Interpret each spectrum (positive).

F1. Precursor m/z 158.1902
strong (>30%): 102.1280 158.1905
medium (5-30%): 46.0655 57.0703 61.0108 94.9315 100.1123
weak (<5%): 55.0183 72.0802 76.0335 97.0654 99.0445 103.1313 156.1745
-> Likely formula C10H23N ([M+H]+, ion C10H24N+). tR 14.3 min.
Annotated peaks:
- 46.0655 C2H8N+
- 57.0703 C4H9+
- 100.1123 C6H14N+ loss of C4H10
- 102.1280 C6H16N+ loss of C4H8
- 158.1905 precursor
Possible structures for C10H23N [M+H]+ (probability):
- 6% N-butyl-N-ethylbutan-1-amine, CCCCN(CC)CCCC
- 4% N,N-dipropylbutan-1-amine, CCCCN(CCC)CCC
- 90% something else

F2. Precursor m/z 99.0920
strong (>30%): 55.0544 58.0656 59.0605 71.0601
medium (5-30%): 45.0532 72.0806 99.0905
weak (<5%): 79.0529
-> The ion is C5H11N2+. tR 13.5 min.
Annotated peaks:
- 55.0544 C4H7+ loss of CH4N2
- 58.0656 C3H8N+ loss of C2H3N
- 59.0605 C2H7N2+ loss of C3H4
- 71.0601 C3H7N2+ loss of C2H4
- 72.0806 C4H10N+ loss of HCN
- 99.0905 precursor

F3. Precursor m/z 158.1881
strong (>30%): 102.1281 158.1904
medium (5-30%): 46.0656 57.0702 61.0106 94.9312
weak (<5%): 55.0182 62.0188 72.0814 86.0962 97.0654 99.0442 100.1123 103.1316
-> Likely formula C10H23N ([M+H]+, ion C10H24N+). Class: Organonitrogen compounds. tR 14.6 min.
Annotated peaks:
- 46.0656 C2H8N+
- 57.0702 C4H9+
- 100.1123 C6H14N+ loss of C4H10
- 102.1281 C6H16N+ loss of C4H8
- 158.1904 precursor
Possible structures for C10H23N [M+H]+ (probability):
- 6% N-butyl-N-ethylbutan-1-amine, CCCCN(CC)CCCC
- 4% N,N-dipropylbutan-1-amine, CCCCN(CCC)CCC
- 90% something else

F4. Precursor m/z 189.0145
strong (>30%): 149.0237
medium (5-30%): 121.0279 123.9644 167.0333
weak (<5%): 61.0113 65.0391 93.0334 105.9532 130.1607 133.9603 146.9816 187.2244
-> Likely formula C8H6O4 ([M+Na]+, ion C8H6NaO4+). tR 15.3 min.
Annotated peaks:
- 121.0279 C7H5O2+ loss of CHNaO2
- 149.0237 C8H5O3+ loss of HNaO
Possible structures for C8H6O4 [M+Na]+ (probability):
- 38% Terephthalic acid, O=C(O)c1ccc(C(=O)O)cc1
- 3% Piperonylic Acid, O=C(O)c1ccc2c(c1)OCO2
- 3% 3-(5-formylfuran-2-yl)prop-2-enoic acid, O=Cc1ccc(C=CC(=O)O)o1
- 56% something else

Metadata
Sample origin: Taonia atomaria
MS platform: LCMS-qTOF
Preparation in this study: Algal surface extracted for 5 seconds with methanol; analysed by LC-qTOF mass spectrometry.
Material: algal surface extract
Extract: methanol, 5 s surface rinse
Study: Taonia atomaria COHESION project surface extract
Keywords: Seaweed, Surface, Brown algae, Surface metabolites
Repository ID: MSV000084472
